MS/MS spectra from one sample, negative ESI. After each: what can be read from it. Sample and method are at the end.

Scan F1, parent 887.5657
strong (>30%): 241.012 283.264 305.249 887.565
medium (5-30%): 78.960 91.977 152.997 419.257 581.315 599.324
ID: Level 3: PI 18:0_20:3 | C47H85O13P | [M-H]-. Double-bond positions are not determined. RT 11.0 min. Energy setting: 27.5.
Peaks: 887.565 C47H84O13P- precursor; 599.324 C27H52O12P-; 419.257 C21H40O6P-; 305.249 C20H33O2-; 283.264 C18H35O2-; 241.012 C6H10O8P-; 152.997 C3H6O5P-; 78.960 O3P-

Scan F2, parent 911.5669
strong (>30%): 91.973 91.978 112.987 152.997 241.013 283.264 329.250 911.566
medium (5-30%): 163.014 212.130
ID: Head-group and chain ions give phosphatidylinositol: PI 18:0_22:5, C49H85O13P, [M-H]-. Chain lengths come from the fragments; sn-positions and double-bond positions are open. RT 10.4 min. Energy setting: 27.5.
Peaks: 911.566 C49H84O13P- precursor; 329.250 C22H33O2-; 283.264 C18H35O2-; 241.013 C6H10O8P-; 152.997 C3H6O5P-; 112.987 C4HO4-

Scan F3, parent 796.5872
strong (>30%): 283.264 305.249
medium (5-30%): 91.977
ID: C45H83NO8P-; most likely C45H84NO8P as [M-H]-. No structure assigned. Estimated probability 1.00. RT 11.8 min. Energy setting: 27.5.
Chance of each structure for C45H84NO8P [M-H]-: CCCCCCCCC=CCC=CCC=CCCCC(=O)OC(COC(=O)CCCCCCCCCCCCCCCCC)COP(=O)(O)OCCN(C)C: 22%; CCCCCCCCC=CCC=CCC=CCCCC(=O)OCC(COP(=O)(O)OCCN(C)C)OC(=O)CCCCCCCCCCCCCCCCC: 6%; not listed: 72%
Peaks: 305.249 C20H33O2-; 283.264 C18H35O2-

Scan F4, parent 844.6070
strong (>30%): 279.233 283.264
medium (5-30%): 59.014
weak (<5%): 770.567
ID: Lipid: PC 18:0_18:2 (C44H84NO8P, [M+CH3COO]-). Chain lengths come from the fragments; sn-positions and double-bond positions are open. RT 11.1 min. Energy setting: 27.5.
Peaks: 283.264 C18H35O2-; 279.233 C18H31O2-; 59.014 C2H3O2-

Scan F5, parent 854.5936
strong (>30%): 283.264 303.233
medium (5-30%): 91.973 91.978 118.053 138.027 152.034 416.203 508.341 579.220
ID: Lipid PC 38:4 (C46H84NO8P, [M+HCOO]-); chains and positions are not fixed. Estimated probability 0.94. RT 11.9 min. Energy setting: 27.5.
Peaks: 508.341 C25H51NO7P-; 303.233 C20H31O2-; 283.264 C18H35O2-

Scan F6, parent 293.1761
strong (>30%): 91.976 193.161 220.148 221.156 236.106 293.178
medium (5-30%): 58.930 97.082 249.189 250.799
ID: C17H25O4-; most likely C17H26O4 as [M-H]-. No structure assigned. Estimated probability 0.94. RT 12.4 min. Energy setting: 27.5.
Chance of each structure for C17H26O4 [M-H]-: CC(C)(C)C1=CC(O)(CCC(=O)O)C=C(C(C)(C)C)C1=O: 17%; CCOC(=O)C1=CC(O)(C(C)(C)C)C(=O)C(C(C)(C)C)=C1: 4%; (3,5-ditert-butyl-4-hydroxyphenyl) 3-hydroxypropanoate, CC(C)(C)c1cc(OC(=O)CCO)cc(C(C)(C)C)c1O: 4%; not listed: 75%
Peaks: 293.178 C17H25O4- precursor; 249.189 C16H25O2- (CO2 lost); 236.106 C13H16O4-•; 221.156 C14H21O2- (C3H4O2 lost); 220.148 C14H20O2-•; 193.161 C13H21O-

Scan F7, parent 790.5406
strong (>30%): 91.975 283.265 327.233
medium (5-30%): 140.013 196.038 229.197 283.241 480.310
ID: PE 18:0_22:6, C45H78NO8P, [M-H]-; phosphatidylethanolamine by its class-specific fragments. Chain lengths come from the fragments; sn-positions and double-bond positions are open. RT 10.8 min. Energy setting: 27.5.
Peaks: 283.265 C18H35O2-; 229.197 C17H25-; 196.038 C5H11NO5P-; 140.013 C2H7NO4P-

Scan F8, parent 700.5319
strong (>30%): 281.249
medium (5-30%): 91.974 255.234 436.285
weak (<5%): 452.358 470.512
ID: C39H75NO7P-; most likely C39H76NO7P as [M-H]-. No structure assigned. Likely class: Glycerophospholipids. Estimated probability 0.96. RT 12.2 min. Energy setting: 27.5.
Peaks: 436.285 C21H43NO6P-; 281.249 C18H33O2-; 255.234 C16H31O2-

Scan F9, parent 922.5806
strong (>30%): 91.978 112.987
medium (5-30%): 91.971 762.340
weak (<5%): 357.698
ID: Composition C48H86NNaO12P-; not identified further. This ion alone may not settle the call. Estimated probability 0.96. RT 10.7 min. Energy setting: 27.5.

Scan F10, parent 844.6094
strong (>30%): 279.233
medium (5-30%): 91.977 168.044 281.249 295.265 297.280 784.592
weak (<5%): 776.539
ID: phosphatidylcholine; PC 18:2_19:0; C45H86NO8P; [M+HCOO]-. RT 11.9 min. Energy setting: 27.5.
Peaks: 784.592 C44H83NO8P- (C2H4O2 lost); 297.280 C19H37O2-; 295.265 C19H35O2-; 281.249 C18H33O2-; 279.233 C18H31O2-; 168.044 C4H11NO4P-

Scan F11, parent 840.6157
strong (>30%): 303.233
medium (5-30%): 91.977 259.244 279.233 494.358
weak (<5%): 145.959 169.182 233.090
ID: C47H87NO9P-; most likely C46H86NO7P as [M+HCOO]-. No structure assigned. Likely class: Glycerophospholipids. Estimated probability 0.92. RT 12.3 min. Energy setting: 27.5.
Peaks: 303.233 C20H31O2-; 279.233 C18H31O2-; 259.244 C19H31-

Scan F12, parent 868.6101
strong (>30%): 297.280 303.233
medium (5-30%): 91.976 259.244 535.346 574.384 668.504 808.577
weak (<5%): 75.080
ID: C48H87NO10P-; most likely C47H86NO8P as [M+HCOO]-. No structure assigned. Likely class: Glycerophospholipids. Estimated probability 0.97. RT 12.3 min. Energy setting: 27.5.
Peaks: 668.504 C38H71NO6P-; 303.233 C20H31O2-; 297.280 C19H37O2-; 259.244 C19H31-

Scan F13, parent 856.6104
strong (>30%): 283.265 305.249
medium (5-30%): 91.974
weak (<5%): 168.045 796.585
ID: Head-group and chain ions give phosphatidylcholine: PC 18:0_20:3, C46H86NO8P, [M+HCOO]-. Chain lengths come from the fragments; sn-positions and double-bond positions are open. RT 12.3 min. Energy setting: 27.5.
Peaks: 796.585 C45H83NO8P- (C2H4O2 lost); 305.249 C20H33O2-; 283.265 C18H35O2-; 168.045 C4H11NO4P-

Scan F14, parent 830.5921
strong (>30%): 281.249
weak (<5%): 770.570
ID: phosphatidylcholine; PC 18:1_18:1; C44H84NO8P; [M+HCOO]-. Chain lengths come from the fragments; sn-positions and double-bond positions are open. RT 10.6 min. Energy setting: 27.5.
Peaks: 770.570 C43H81NO8P- (C2H4O2 lost); 281.249 C18H33O2-

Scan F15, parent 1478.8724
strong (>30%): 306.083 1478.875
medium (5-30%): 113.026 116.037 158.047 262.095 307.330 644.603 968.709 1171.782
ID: No annotation. RT 10.8 min. Energy setting: 27.5.

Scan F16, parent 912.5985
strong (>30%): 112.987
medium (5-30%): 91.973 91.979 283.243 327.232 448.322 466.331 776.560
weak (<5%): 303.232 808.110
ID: Composition C47H88NNaO12P-; not identified further. This ion alone may not settle the call. Estimated probability 0.94. RT 12.3 min. Energy setting: 27.5.

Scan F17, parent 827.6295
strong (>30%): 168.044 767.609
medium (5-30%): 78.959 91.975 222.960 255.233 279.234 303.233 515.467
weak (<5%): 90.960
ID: sphingomyelin; SM 40:3;O2; C45H87N2O6P; [M+HCOO]-. Only the total of carbons and double bonds is known. RT 10.8 min. Energy setting: 27.5.
Peaks: 767.609 C44H84N2O6P- (C2H4O2 lost); 515.467 C31H63O5-; 303.233 C20H31O2-; 279.234 C18H31O2-; 255.233 C16H31O2-; 168.044 C4H11NO4P-; 90.960 CO3P-; 78.959 O3P-

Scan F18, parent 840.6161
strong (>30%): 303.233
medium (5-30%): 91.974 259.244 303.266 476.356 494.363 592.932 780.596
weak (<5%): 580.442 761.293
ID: C47H87NO9P-; most likely C46H86NO7P as [M+HCOO]-. No structure assigned. Estimated probability 0.95. RT 12.6 min. Energy setting: 27.5.
Peaks: 780.596 C45H83NO7P- (C2H4O2 lost); 494.363 C25H53NO6P-; 476.356 C25H51NO5P-; 303.233 C20H31O2-; 259.244 C19H31-

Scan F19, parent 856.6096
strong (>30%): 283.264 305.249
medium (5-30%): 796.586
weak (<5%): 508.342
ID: PC 18:0_20:3, C46H86NO8P, [M+HCOO]-; phosphatidylcholine by its class-specific fragments. RT 11.9 min. Energy setting: 27.5.
Peaks: 796.586 C45H83NO8P- (C2H4O2 lost); 508.342 C25H51NO7P-; 305.249 C20H33O2-; 283.264 C18H35O2-

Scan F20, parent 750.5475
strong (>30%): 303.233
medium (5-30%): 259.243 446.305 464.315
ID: Composition C43H77NO7P-; not identified further. Likely class: Glycerophospholipids. Estimated probability 1.00. RT 12.4 min. Energy setting: 27.5.
Peaks: 464.315 C23H47NO6P-; 446.305 C23H45NO5P-; 303.233 C20H31O2-; 259.243 C19H31-

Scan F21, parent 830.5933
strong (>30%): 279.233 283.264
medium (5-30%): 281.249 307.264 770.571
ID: PC 18:0_18:2, C44H84NO8P, [M+HCOO]-; phosphatidylcholine by its class-specific fragments. RT 11.0 min. Energy setting: 27.5.
Peaks: 770.571 C43H81NO8P- (C2H4O2 lost); 307.264 C20H35O2-; 283.264 C18H35O2-; 281.249 C18H33O2-; 279.233 C18H31O2-

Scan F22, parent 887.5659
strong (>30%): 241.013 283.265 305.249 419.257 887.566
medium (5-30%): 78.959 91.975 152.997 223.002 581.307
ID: Lipid: PI 18:0_20:3 (C47H85O13P, [M-H]-). RT 10.5 min. Energy setting: 27.5.
Peaks: 887.566 C47H84O13P- precursor; 581.307 C27H50O11P-; 419.257 C21H40O6P-; 305.249 C20H33O2-; 283.265 C18H35O2-; 241.013 C6H10O8P-; 223.002 C6H8O7P-; 152.997 C3H6O5P-; 78.959 O3P-

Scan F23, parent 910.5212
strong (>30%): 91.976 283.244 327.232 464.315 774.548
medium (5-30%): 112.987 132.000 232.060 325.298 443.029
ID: Unassigned. RT 11.9 min. Energy setting: 27.5.

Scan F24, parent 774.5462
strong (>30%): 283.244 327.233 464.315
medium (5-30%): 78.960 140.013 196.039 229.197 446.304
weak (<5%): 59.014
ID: Composition C45H77NO7P-; not identified further. Likely class: Glycerophospholipids. Estimated probability 1.00. RT 11.9 min. Energy setting: 27.5.
Peaks: 446.304 C23H45NO5P-; 283.244 C21H31-; 229.197 C17H25-; 196.039 C5H11NO5P-; 140.013 C2H7NO4P-; 78.960 O3P-; 59.014 C2H3O2-

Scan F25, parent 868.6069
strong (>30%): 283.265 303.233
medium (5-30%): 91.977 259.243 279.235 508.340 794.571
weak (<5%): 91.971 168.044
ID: [M+CH3COO]- of PC 18:0_20:4, C46H84NO8P (rule-based lipid annotation). Chain lengths come from the fragments; sn-positions and double-bond positions are open. RT 10.8 min. Energy setting: 27.5.
Peaks: 794.571 C45H81NO8P- (C3H6O2 lost); 508.340 C25H51NO7P-; 303.233 C20H31O2-; 283.265 C18H35O2-; 279.235 C18H31O2-; 259.243 C19H31-; 168.044 C4H11NO4P-

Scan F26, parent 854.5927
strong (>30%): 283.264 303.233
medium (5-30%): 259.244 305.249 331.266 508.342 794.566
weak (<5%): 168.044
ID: Head-group and chain ions give phosphatidylcholine: PC 18:0_20:4, C46H84NO8P, [M+HCOO]-. Double-bond positions are not determined. RT 10.5 min. Energy setting: 27.5.
Peaks: 508.342 C25H51NO7P-; 331.266 C22H35O2-; 305.249 C20H33O2-; 303.233 C20H31O2-; 283.264 C18H35O2-; 259.244 C19H31-; 168.044 C4H11NO4P-

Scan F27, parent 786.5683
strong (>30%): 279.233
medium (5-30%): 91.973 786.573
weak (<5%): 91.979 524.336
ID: Unknown. RT 12.3 min. Energy setting: 27.5.

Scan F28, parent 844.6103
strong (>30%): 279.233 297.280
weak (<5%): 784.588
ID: [M+HCOO]- of PC 18:2_19:0, C45H86NO8P (rule-based lipid annotation). Double-bond positions are not determined. RT 12.6 min. Energy setting: 27.5.
Peaks: 784.588 C44H83NO8P- (C2H4O2 lost); 297.280 C19H37O2-; 279.233 C18H31O2-

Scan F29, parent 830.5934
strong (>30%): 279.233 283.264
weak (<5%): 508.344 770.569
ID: Lipid: PC 18:0_18:2 (C44H84NO8P, [M+HCOO]-). Double-bond positions are not determined. RT 11.4 min. Energy setting: 27.5.
Peaks: 770.569 C43H81NO8P- (C2H4O2 lost); 508.344 C25H51NO7P-; 283.264 C18H35O2-; 279.233 C18H31O2-

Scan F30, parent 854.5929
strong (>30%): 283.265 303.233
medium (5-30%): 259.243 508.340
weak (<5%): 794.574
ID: PC 18:0_20:4, C46H84NO8P, [M+HCOO]-; phosphatidylcholine by its class-specific fragments. RT 10.8 min. Energy setting: 27.5.
Peaks: 794.574 C45H81NO8P- (C2H4O2 lost); 508.340 C25H51NO7P-; 303.233 C20H31O2-; 283.265 C18H35O2-; 259.243 C19H31-

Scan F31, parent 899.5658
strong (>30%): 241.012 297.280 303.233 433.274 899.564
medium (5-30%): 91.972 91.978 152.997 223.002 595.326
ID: phosphatidylinositol; PI 19:0_20:4; C48H85O13P; [M-H]-. RT 10.7 min. Energy setting: 27.5.
Peaks: 899.564 C48H84O13P- precursor; 595.326 C28H52O11P-; 303.233 C20H31O2-; 297.280 C19H37O2-; 241.012 C6H10O8P-; 223.002 C6H8O7P-; 152.997 C3H6O5P-

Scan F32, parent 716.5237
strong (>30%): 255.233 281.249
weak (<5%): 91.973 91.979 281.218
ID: [M-H]- of PE 16:0_18:1, C39H76NO8P (rule-based lipid annotation). Double-bond positions are not determined. RT 11.1 min. Energy setting: 27.5.
Peaks: 281.249 C18H33O2-; 255.233 C16H31O2-

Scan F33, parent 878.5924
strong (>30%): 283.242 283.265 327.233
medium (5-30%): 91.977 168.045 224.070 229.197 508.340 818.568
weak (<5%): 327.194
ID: Level 3: PC 18:0_22:6 | C48H84NO8P | [M+HCOO]-. RT 10.6 min. Energy setting: 27.5.
Peaks: 818.568 C47H81NO8P- (C2H4O2 lost); 508.340 C25H51NO7P-; 327.194 C14H32O6P-; 283.265 C18H35O2-; 229.197 C17H25-; 224.070 C7H15NO5P-

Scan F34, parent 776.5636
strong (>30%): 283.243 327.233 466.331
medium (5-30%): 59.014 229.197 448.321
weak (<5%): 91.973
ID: Composition C45H79NO7P-; not identified further. Estimated probability 1.00. RT 12.2 min. Energy setting: 27.5.
Peaks: 448.321 C23H47NO5P-; 283.243 C21H31-; 229.197 C17H25-; 59.014 C2H3O2-

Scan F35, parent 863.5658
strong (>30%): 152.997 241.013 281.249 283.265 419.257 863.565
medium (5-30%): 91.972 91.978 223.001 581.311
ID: Level 3: PI 18:0_18:1 | C45H85O13P | [M-H]-. Double-bond positions are not determined. RT 11.5 min. Energy setting: 27.5.
Peaks: 863.565 C45H84O13P- precursor; 581.311 C27H50O11P-; 283.265 C18H35O2-; 281.249 C18H33O2-; 241.013 C6H10O8P-; 223.001 C6H8O7P-; 152.997 C3H6O5P-

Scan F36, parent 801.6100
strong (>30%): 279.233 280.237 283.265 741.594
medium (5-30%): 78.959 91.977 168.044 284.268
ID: C44H86N2O8P-; most likely C43H85N2O6P as [M+HCOO]-. No structure assigned. Likely class: Sphingolipids. Estimated probability 0.97. RT 10.8 min. Energy setting: 27.5.
Peaks: 741.594 C42H82N2O6P- (C2H4O2 lost); 283.265 C18H35O2-; 279.233 C18H31O2-; 168.044 C4H11NO4P-; 78.959 O3P-

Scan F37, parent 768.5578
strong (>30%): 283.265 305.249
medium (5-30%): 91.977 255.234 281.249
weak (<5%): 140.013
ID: phosphatidylethanolamine; PE 18:0_20:3; C43H80NO8P; [M-H]-. RT 12.2 min. Energy setting: 27.5.
Peaks: 305.249 C20H33O2-; 283.265 C18H35O2-; 281.249 C18H33O2-; 255.234 C16H31O2-; 140.013 C2H7NO4P-

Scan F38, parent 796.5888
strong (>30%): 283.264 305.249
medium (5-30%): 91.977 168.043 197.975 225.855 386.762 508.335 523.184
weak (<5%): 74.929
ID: C45H83NO8P-; most likely C45H84NO8P as [M-H]-. No structure assigned. Likely class: Glycerophospholipids. Estimated probability 0.98. RT 12.2 min. Energy setting: 27.5.
Chance of each structure for C45H84NO8P [M-H]-: CCCCCCCCC=CCC=CCC=CCCCC(=O)OC(COC(=O)CCCCCCCCCCCCCCCCC)COP(=O)(O)OCCN(C)C: 22%; CCCCCCCCC=CCC=CCC=CCCCC(=O)OCC(COP(=O)(O)OCCN(C)C)OC(=O)CCCCCCCCCCCCCCCCC: 6%; not listed: 72%
Peaks: 305.249 C20H33O2-; 283.264 C18H35O2-; 168.043 C4H11NO4P-

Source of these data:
Organism or sample type: Mus musculus
Acquired on: Thermo Q Exactive Orbitrap
This injection: material: blood plasma; medium: control diet; treatment: dimethyl fumarate; diet: ctrl; sample source: Plasma
Title: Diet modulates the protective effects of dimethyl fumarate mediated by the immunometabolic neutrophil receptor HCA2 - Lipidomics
